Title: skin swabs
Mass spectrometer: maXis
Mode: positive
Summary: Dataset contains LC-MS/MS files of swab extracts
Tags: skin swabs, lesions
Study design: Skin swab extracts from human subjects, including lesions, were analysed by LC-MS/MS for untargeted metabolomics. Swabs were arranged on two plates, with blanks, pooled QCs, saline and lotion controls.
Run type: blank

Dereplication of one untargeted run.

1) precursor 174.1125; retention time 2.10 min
m/z 87.043 (23) = C4H7O2+ loss of C4H9NO; 93.071 (17) = C7H9+ loss of CH7NO3; 128.107 (35) = C7H14NO+ loss of CH2O2; 155.104 (20); 156.101 (43) = C8H14NO2+ loss of H2O; 174.112 (100) = precursor
ID: C8H16NO3+; most likely C8H15NO3 as [M+H]+. No structure assigned. (p = 0.95).
Possible structures for C8H15NO3 [M+H]+ (probability): 1-(2-hydroxypropyl)pyrrolidine-2-carboxylic acid, CC(O)CN1CCCC1C(=O)O, p=0.22; 2-[2-(1-hydroxyethyl)pyrrolidin-1-yl]acetic acid, CC(O)C1CCCN1CC(=O)O, p=0.03; Acrylamide-sodium acrylate resin, CCC(CC(C)C(=O)O)C(N)=O, p=0.03; other, p=0.72

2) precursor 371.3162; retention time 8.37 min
m/z 101.060 (15) = C5H9O2+; 111.044 (19) = C6H7O2+; 112.050 (4); 113.131 (3); 129.054 (100) = C6H9O3+; 130.060 (6); 147.066 (59) = C6H11O4+; 148.069 (3); 241.178 (15) = C14H25O3+; 259.191 (21) = C14H27O4+; 260.192 (3); 371.317 (7) = precursor
ID: Formula C22H42O4, ion [M+H]+. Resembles Di(2-ethylhexyl) adipate (CCCCC(CC)COC(=O)CCCCC(=O)OCC(CC)CCCC) but not peak for peak; possibly an isomer.
